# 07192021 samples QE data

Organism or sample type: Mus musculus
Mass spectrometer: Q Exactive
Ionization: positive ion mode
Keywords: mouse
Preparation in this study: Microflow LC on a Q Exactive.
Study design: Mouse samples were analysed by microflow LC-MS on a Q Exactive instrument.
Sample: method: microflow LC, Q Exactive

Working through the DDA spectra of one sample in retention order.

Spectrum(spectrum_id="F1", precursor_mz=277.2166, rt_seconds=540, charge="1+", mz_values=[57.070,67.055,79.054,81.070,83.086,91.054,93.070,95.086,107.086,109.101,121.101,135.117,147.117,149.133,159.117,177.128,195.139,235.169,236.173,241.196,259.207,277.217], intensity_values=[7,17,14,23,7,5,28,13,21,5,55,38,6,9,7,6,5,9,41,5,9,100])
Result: The ion is C18H29O2+. Estimated probability 1.00.
Assigned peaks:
  277.217 = precursor
  259.207 = C18H27O+
  241.196 = C18H25+
  235.169 = C15H23O2+
  195.139 = C12H19O2+
  177.128 = C12H17O+
  159.117 = C12H15+
  149.133 = C11H17+
  147.117 = C11H15+
  135.117 = C10H15+
  121.101 = C9H13+
  109.101 = C8H13+
  107.086 = C8H11+
  95.086 = C7H11+
  93.070 = C7H9+
  91.054 = C7H7+
  83.086 = C6H11+
  81.070 = C6H9+
  79.054 = C6H7+
  67.055 = C5H7+
  57.070 = C4H9+

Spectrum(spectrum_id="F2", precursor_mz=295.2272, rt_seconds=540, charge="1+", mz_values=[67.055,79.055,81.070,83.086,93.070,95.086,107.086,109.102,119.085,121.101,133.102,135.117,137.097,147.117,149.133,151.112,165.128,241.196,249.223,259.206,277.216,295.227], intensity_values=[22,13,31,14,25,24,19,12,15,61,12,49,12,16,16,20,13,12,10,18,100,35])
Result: The ion is C18H31O3+. Estimated probability 1.00.
Assigned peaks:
  295.227 = precursor
  277.216 = C18H29O2+
  259.206 = C18H27O+
  249.223 = C17H29O+
  241.196 = C18H25+
  165.128 = C11H17O+
  151.112 = C10H15O+
  149.133 = C11H17+
  147.117 = C11H15+
  137.097 = C9H13O+
  135.117 = C10H15+
  133.102 = C10H13+
  121.101 = C9H13+
  119.085 = C9H11+
  109.102 = C8H13+
  107.086 = C8H11+
  95.086 = C7H11+
  93.070 = C7H9+
  83.086 = C6H11+
  81.070 = C6H9+
  79.055 = C6H7+
  67.055 = C5H7+

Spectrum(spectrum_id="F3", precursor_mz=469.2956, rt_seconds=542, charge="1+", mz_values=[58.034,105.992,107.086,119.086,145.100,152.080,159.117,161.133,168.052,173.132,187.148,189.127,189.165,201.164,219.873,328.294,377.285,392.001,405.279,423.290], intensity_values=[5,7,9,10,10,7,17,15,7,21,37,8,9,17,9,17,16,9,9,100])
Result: The ion is C29H41O5+. Estimated probability 0.98.
Assigned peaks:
  423.290 = C28H39O3+
  405.279 = C28H37O2+
  377.285 = C27H37O+
  201.164 = C15H21+
  189.165 = C14H21+
  189.127 = C13H17O+
  187.148 = C14H19+
  173.132 = C13H17+
  161.133 = C12H17+
  159.117 = C12H15+
  119.086 = C9H11+
  107.086 = C8H11+

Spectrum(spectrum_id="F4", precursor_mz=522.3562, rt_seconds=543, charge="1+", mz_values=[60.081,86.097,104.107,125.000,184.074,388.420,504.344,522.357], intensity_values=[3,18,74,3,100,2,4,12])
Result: Level 3: LPC 18:1 | C26H52NO7P | [M+H]+.
Assigned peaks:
  522.357 = precursor
  184.074 = C5H15NO4P+
  104.107 = C5H14NO+
  86.097 = C5H12N+

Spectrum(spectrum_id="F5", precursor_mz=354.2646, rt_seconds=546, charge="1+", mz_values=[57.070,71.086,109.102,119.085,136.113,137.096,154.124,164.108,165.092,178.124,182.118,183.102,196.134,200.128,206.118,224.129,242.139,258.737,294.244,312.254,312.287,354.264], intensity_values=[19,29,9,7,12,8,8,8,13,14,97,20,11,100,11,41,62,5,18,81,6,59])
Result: The ion is C20H36NO4+. Estimated probability 1.00.
Assigned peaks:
  354.264 = precursor
  312.254 = C18H34NO3+
  242.139 = C12H20NO4+
  224.129 = C12H18NO3+
  200.128 = C10H18NO3+
  196.134 = C11H18NO2+
  183.102 = C10H15O3+
  182.118 = C10H16NO2+
  178.124 = C11H16NO+
  165.092 = C10H13O2+
  164.108 = C10H14NO+
  154.124 = C9H16NO+
  137.096 = C9H13O+
  136.113 = C9H14N+
  119.085 = C9H11+
  109.102 = C8H13+
  71.086 = C5H11+
  57.070 = C4H9+

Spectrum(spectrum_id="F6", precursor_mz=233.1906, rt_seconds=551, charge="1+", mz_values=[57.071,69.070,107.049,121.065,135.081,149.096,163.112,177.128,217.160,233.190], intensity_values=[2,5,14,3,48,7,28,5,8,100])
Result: The ion is C16H25O+. Estimated probability 1.00.
Assigned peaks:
  233.190 = precursor
  217.160 = C15H21O+
  177.128 = C12H17O+
  163.112 = C11H15O+
  149.096 = C10H13O+
  135.081 = C9H11O+
  121.065 = C8H9O+
  107.049 = C7H7O+
  69.070 = C5H9+

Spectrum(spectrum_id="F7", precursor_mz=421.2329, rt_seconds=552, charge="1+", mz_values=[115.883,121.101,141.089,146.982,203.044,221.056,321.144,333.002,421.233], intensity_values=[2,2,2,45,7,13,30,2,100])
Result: Ion C18H39NaO7P+, likely [M+Na]+ of C18H39O7P; structure open. Likely class: Organic phosphoric acids and derivatives. Estimated probability 1.00.
Assigned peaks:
  421.233 = precursor
  321.144 = C12H27NaO6P+
  221.056 = C6H15NaO5P+
  203.044 = C6H13NaO4P+
  146.982 = C2H5NaO4P+
  141.089 = C6H14NaO2+
  121.101 = C9H13+
Chance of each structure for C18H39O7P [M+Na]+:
  Tri(butoxyethyl)phosphate, CCCCOCCOP(=O)(OCCOCCCC)OCCOCCCC: 0.17
  none of these: 0.83

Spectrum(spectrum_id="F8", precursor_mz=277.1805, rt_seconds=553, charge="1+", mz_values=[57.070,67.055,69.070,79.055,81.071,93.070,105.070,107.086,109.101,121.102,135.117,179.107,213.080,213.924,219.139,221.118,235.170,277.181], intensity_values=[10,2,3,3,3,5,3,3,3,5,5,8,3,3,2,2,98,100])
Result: The ion is C17H25O3+. Estimated probability 1.00.
Assigned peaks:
  277.181 = precursor
  235.170 = C15H23O2+
  179.107 = C11H15O2+
  135.117 = C10H15+
  121.102 = C9H13+
  93.070 = C7H9+
  57.070 = C4H9+

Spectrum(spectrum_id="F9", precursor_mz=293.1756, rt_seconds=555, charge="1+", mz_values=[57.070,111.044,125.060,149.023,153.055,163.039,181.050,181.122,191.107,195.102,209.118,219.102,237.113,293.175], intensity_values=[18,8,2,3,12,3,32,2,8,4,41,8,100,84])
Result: The ion is C17H25O4+. Estimated probability 0.99.
Assigned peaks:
  293.175 = precursor
  237.113 = C13H17O4+
  219.102 = C13H15O3+
  209.118 = C12H17O3+
  195.102 = C11H15O3+
  191.107 = C12H15O2+
  181.050 = C9H9O4+
  153.055 = C8H9O3+
  111.044 = C6H7O2+
  57.070 = C4H9+

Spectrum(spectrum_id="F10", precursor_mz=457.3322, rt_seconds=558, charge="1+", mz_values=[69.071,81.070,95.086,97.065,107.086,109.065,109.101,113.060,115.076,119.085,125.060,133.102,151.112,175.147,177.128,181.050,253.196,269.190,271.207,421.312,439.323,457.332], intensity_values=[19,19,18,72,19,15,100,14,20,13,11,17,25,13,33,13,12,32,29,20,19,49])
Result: The ion is C29H45O4+. Likely class: Steroids and steroid derivatives. Estimated probability 1.00.
Assigned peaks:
  457.332 = precursor
  439.323 = C29H43O3+
  421.312 = C29H41O2+
  271.207 = C19H27O+
  269.190 = C19H25O+
  253.196 = C19H25+
  181.050 = C9H9O4+
  177.128 = C12H17O+
  175.147 = C13H19+
  151.112 = C10H15O+
  133.102 = C10H13+
  125.060 = C7H9O2+
  119.085 = C9H11+
  115.076 = C6H11O2+
  113.060 = C6H9O2+
  109.101 = C8H13+
  109.065 = C7H9O+
  107.086 = C8H11+
  97.065 = C6H9O+
  95.086 = C7H11+
  81.070 = C6H9+
  69.071 = C5H9+

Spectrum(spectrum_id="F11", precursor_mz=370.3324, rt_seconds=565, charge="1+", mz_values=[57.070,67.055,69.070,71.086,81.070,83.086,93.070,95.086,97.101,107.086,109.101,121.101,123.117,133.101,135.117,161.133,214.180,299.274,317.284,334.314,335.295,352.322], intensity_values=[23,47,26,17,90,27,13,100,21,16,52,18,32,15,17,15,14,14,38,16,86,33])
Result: Ion C22H44NO3+, likely [M+H]+ of C22H43NO3; structure open. Estimated probability 0.81.
Assigned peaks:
  352.322 = C22H42NO2+
  335.295 = C22H39O2+
  317.284 = C22H37O+
  299.274 = C22H35+
  214.180 = C12H24NO2+
  161.133 = C12H17+
  135.117 = C10H15+
  133.101 = C10H13+
  123.117 = C9H15+
  121.101 = C9H13+
  109.101 = C8H13+
  107.086 = C8H11+
  97.101 = C7H13+
  95.086 = C7H11+
  93.070 = C7H9+
  83.086 = C6H11+
  81.070 = C6H9+
  71.086 = C5H11+
  69.070 = C5H9+
  67.055 = C5H7+
  57.070 = C4H9+

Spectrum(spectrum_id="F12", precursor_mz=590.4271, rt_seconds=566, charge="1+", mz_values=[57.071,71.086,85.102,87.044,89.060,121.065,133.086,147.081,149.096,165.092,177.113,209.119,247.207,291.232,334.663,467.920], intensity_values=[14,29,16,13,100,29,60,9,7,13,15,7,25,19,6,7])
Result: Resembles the [M+NH4]+ spectrum of Nonoxynol-9 (CCCCCCCCCc1ccc(OCCOCCOCCOCCOCCOCCOCCOCCOCCO)cc1, m/z 634.4525); the precursor differs by -C2H4O. So [M+NH4]+ of C31H56O9. The formula is firmer than the structure.
Assigned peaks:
  291.232 = C19H31O2+
  165.092 = C10H13O2+
  149.096 = C10H13O+
  147.081 = C10H11O+
  121.065 = C8H9O+
  87.044 = C4H7O2+
  85.102 = C6H13+
  71.086 = C5H11+
  57.071 = C4H9+

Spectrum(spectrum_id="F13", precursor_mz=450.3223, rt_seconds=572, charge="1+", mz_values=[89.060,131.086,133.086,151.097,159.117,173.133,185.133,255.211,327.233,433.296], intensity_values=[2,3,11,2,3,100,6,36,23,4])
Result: The ion is C26H44NO5+. Likely class: Prenol lipids. Estimated probability 1.00.
Assigned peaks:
  433.296 = C26H41O5+
  255.211 = C19H27+
  185.133 = C14H17+
  173.133 = C13H17+

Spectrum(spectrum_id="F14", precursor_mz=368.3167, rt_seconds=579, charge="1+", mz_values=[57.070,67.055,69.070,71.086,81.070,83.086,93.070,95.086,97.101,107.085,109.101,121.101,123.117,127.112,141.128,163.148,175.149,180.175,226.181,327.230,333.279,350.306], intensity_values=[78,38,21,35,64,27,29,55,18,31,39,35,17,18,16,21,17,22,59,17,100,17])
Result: Ion C22H42NO3+, likely [M+H]+ of C22H41NO3; structure open. Estimated probability 0.76.
Assigned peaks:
  350.306 = C22H40NO2+
  333.279 = C22H37O2+
  226.181 = C13H24NO2+
  180.175 = C12H22N+
  175.149 = C13H19+
  163.148 = C12H19+
  141.128 = C9H17O+
  127.112 = C8H15O+
  123.117 = C9H15+
  121.101 = C9H13+
  109.101 = C8H13+
  107.085 = C8H11+
  97.101 = C7H13+
  95.086 = C7H11+
  93.070 = C7H9+
  83.086 = C6H11+
  81.070 = C6H9+
  71.086 = C5H11+
  69.070 = C5H9+
  67.055 = C5H7+
  57.070 = C4H9+

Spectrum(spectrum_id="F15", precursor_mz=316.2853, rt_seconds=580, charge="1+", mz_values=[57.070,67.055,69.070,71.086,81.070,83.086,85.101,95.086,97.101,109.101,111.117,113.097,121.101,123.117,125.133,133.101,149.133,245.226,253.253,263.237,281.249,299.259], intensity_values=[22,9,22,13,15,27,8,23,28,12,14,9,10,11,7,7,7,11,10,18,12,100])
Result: Ion C18H38NO3+, likely [M+NH4]+ of C18H34O3; structure open. Likely class: Fatty Acyls. Estimated probability 0.93.
Assigned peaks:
  299.259 = C18H35O3+
  281.249 = C18H33O2+
  263.237 = C18H31O+
  253.253 = C17H33O+
  245.226 = C18H29+
  149.133 = C11H17+
  133.101 = C10H13+
  125.133 = C9H17+
  123.117 = C9H15+
  121.101 = C9H13+
  113.097 = C7H13O+
  111.117 = C8H15+
  109.101 = C8H13+
  97.101 = C7H13+
  95.086 = C7H11+
  85.101 = C6H13+
  83.086 = C6H11+
  81.070 = C6H9+
  71.086 = C5H11+
  69.070 = C5H9+
  67.055 = C5H7+
  57.070 = C4H9+
Chance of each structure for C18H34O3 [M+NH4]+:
  FA 18:1+1O, CCCCCCCCC1OC1CCCCCCCC(=O)O: 0.29
  10-Oxooctadecanoic acid, CCCCCCCCC(=O)CCCCCCCCC(=O)O: 0.25
  9-Oxooctadecanoic acid, CCCCCCCCCC(=O)CCCCCCCC(=O)O: 0.04
  none of these: 0.42

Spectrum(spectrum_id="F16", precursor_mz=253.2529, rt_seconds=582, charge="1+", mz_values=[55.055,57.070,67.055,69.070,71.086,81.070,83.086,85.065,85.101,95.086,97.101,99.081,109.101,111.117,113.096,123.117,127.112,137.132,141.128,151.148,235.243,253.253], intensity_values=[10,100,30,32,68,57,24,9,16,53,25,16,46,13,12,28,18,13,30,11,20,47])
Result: The ion is C17H33O+. Likely class: Fatty Acyls. Estimated probability 1.00.
Assigned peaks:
  253.253 = precursor
  235.243 = C17H31+
  151.148 = C11H19+
  141.128 = C9H17O+
  137.132 = C10H17+
  127.112 = C8H15O+
  123.117 = C9H15+
  113.096 = C7H13O+
  111.117 = C8H15+
  109.101 = C8H13+
  99.081 = C6H11O+
  97.101 = C7H13+
  95.086 = C7H11+
  85.101 = C6H13+
  85.065 = C5H9O+
  83.086 = C6H11+
  81.070 = C6H9+
  71.086 = C5H11+
  69.070 = C5H9+
  67.055 = C5H7+
  57.070 = C4H9+
  55.055 = C4H7+

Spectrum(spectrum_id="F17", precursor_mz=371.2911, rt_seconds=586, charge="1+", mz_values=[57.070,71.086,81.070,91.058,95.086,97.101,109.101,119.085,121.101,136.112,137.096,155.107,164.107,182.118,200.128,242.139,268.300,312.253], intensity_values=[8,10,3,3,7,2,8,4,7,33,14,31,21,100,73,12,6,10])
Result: The ion is C20H39N2O4+. Estimated probability 1.00.
Assigned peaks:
  312.253 = C18H34NO3+
  268.300 = C18H38N+
  242.139 = C12H20NO4+
  200.128 = C10H18NO3+
  182.118 = C10H16NO2+
  164.107 = C10H14NO+
  155.107 = C9H15O2+
  137.096 = C9H13O+
  136.112 = C9H14N+
  121.101 = C9H13+
  119.085 = C9H11+
  109.101 = C8H13+
  95.086 = C7H11+
  71.086 = C5H11+
  57.070 = C4H9+

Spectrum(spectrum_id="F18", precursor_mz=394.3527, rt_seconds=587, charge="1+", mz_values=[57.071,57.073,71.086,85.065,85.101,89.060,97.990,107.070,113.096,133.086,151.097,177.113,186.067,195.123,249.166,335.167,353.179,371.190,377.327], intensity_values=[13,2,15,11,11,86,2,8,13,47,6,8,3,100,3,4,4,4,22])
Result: Ion C21H48NO5+, likely [M+NH4]+ of C21H44O5; structure open. Estimated probability 0.97.
Assigned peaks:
  377.327 = C21H45O5+
  195.123 = C8H19O5+
  151.097 = C6H15O4+
  113.096 = C7H13O+
  107.070 = C4H11O3+
  85.101 = C6H13+
  85.065 = C5H9O+
  71.086 = C5H11+
  57.071 = C4H9+
Chance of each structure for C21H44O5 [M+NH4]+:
  2-[2-[2-(2-tridecoxyethoxy)ethoxy]ethoxy]ethanol, CCCCCCCCCCCCCOCCOCCOCCOCCO: 0.30
  2-[2-[2-[2-(11-methyldodecoxy)ethoxy]ethoxy]ethoxy]ethanol, CC(C)CCCCCCCCCCOCCOCCOCCOCCO: 0.05
  none of these: 0.65

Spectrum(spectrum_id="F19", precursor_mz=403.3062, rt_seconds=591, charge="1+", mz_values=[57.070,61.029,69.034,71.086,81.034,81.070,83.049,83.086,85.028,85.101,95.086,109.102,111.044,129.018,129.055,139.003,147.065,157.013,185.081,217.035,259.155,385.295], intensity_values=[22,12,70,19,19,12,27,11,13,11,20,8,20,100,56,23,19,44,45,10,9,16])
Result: The ion is C22H43O6+. Estimated probability 1.00.
Assigned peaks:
  385.295 = C22H41O5+
  259.155 = C13H23O5+
  185.081 = C9H13O4+
  147.065 = C6H11O4+
  129.055 = C6H9O3+
  129.018 = C5H5O4+
  111.044 = C6H7O2+
  109.102 = C8H13+
  95.086 = C7H11+
  85.101 = C6H13+
  85.028 = C4H5O2+
  83.086 = C6H11+
  83.049 = C5H7O+
  81.070 = C6H9+
  81.034 = C5H5O+
  71.086 = C5H11+
  69.034 = C4H5O+
  61.029 = C2H5O2+
  57.070 = C4H9+
Chance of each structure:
  Span 40, CCCCCCCCCCCCCCCC(=O)OCC(O)C1OCC(O)C1O as [M+H]+: 0.30
  CCCCCCCCCCCCCCCC(=O)OC(CO)C(O)C(O)C(O)CO as [M+H-H2O]+: 0.16
  CCCCCCCCCCCCCCCC(=O)OC(C(O)CO)C(O)C(O)CO as [M+H-H2O]+: 0.16
  2,3,4,5,6-pentahydroxyhexyl hexadecanoate, CCCCCCCCCCCCCCCC(=O)OCC(O)C(O)C(O)C(O)CO as [M+H-H2O]+: 0.09
  (3,4,5-trihydroxyoxan-2-yl)methyl hexadecanoate, CCCCCCCCCCCCCCCC(=O)OCC1OCC(O)C(O)C1O as [M+H]+: 0.04
  none of these: 0.25

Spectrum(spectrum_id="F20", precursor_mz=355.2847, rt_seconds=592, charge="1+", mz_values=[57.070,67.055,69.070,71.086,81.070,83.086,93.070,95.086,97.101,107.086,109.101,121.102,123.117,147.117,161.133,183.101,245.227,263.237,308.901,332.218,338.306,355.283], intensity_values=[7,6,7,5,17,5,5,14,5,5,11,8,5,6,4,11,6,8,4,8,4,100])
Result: The ion is C21H39O4+. Estimated probability 1.00.
Assigned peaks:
  355.283 = precursor
  263.237 = C18H31O+
  245.227 = C18H29+
  183.101 = C10H15O3+
  161.133 = C12H17+
  147.117 = C11H15+
  123.117 = C9H15+
  121.102 = C9H13+
  109.101 = C8H13+
  107.086 = C8H11+
  97.101 = C7H13+
  95.086 = C7H11+
  93.070 = C7H9+
  83.086 = C6H11+
  81.070 = C6H9+
  71.086 = C5H11+
  69.070 = C5H9+
  67.055 = C5H7+
  57.070 = C4H9+

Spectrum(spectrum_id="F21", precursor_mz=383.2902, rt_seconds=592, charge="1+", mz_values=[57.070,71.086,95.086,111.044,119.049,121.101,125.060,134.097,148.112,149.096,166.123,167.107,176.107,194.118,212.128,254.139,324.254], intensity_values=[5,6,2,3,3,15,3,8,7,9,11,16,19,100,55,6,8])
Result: Ion C21H39N2O4+, likely [M+NH4]+ of C21H35NO4; structure open. Estimated probability 0.98.
Assigned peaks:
  324.254 = C19H34NO3+
  254.139 = C13H20NO4+
  212.128 = C11H18NO3+
  194.118 = C11H16NO2+
  176.107 = C11H14NO+
  167.107 = C10H15O2+
  166.123 = C10H16NO+
  149.096 = C10H13O+
  148.112 = C10H14N+
  134.097 = C9H12N+
  121.101 = C9H13+
  71.086 = C5H11+
  57.070 = C4H9+

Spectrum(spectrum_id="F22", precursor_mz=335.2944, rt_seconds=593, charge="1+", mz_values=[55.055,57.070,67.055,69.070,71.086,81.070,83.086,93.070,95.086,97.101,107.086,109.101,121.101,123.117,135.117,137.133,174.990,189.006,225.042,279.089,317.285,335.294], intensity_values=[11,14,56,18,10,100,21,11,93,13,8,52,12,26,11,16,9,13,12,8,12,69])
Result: The ion is C22H39O2+. Likely class: Fatty Acyls. Estimated probability 1.00.
Assigned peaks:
  335.294 = precursor
  317.285 = C22H37O+
  137.133 = C10H17+
  135.117 = C10H15+
  123.117 = C9H15+
  121.101 = C9H13+
  109.101 = C8H13+
  107.086 = C8H11+
  97.101 = C7H13+
  95.086 = C7H11+
  93.070 = C7H9+
  83.086 = C6H11+
  81.070 = C6H9+
  71.086 = C5H11+
  69.070 = C5H9+
  67.055 = C5H7+
  57.070 = C4H9+
  55.055 = C4H7+

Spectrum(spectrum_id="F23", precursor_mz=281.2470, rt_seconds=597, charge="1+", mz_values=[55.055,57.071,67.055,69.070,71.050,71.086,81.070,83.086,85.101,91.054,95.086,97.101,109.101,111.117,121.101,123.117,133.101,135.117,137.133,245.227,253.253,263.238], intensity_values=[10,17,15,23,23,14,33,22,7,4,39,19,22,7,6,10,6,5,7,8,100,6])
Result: The ion is C18H33O2+. Estimated probability 1.00.
Assigned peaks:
  263.238 = C18H31O+
  253.253 = C17H33O+
  245.227 = C18H29+
  137.133 = C10H17+
  135.117 = C10H15+
  133.101 = C10H13+
  123.117 = C9H15+
  121.101 = C9H13+
  111.117 = C8H15+
  109.101 = C8H13+
  97.101 = C7H13+
  95.086 = C7H11+
  91.054 = C7H7+
  85.101 = C6H13+
  83.086 = C6H11+
  81.070 = C6H9+
  71.086 = C5H11+
  71.050 = C4H7O+
  69.070 = C5H9+
  67.055 = C5H7+
  57.071 = C4H9+
  55.055 = C4H7+

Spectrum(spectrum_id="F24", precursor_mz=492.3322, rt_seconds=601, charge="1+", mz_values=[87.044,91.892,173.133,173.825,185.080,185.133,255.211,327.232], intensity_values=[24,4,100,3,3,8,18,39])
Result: Ion C28H46NO6+, likely [M+NH4]+ of C28H42O6; structure open. Likely class: Prenol lipids. Estimated probability 0.97.
Assigned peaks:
  327.232 = C22H31O2+
  255.211 = C19H27+
  185.133 = C14H17+
  173.133 = C13H17+
  87.044 = C4H7O2+
Chance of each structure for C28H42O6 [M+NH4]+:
  CC(=O)OCCOCCOCCOC(=O)C1(C)CCCC2(C)c3ccc(C(C)C)cc3CCC12 (in silico): 0.21
  none of these: 0.79

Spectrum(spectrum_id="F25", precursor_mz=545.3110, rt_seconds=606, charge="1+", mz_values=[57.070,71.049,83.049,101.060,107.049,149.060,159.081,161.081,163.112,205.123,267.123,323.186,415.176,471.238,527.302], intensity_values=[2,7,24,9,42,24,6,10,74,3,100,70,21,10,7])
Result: The ion is C31H45O8+. Likely class: Benzene and substituted derivatives. Estimated probability 1.00.
Assigned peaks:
  527.302 = C31H43O7+
  471.238 = C27H35O7+
  415.176 = C23H27O7+
  323.186 = C18H27O5+
  267.123 = C14H19O5+
  163.112 = C11H15O+
  161.081 = C7H13O4+
  159.081 = C11H11O+
  149.060 = C9H9O2+
  107.049 = C7H7O+
  101.060 = C5H9O2+
  83.049 = C5H7O+
  71.049 = C4H7O+
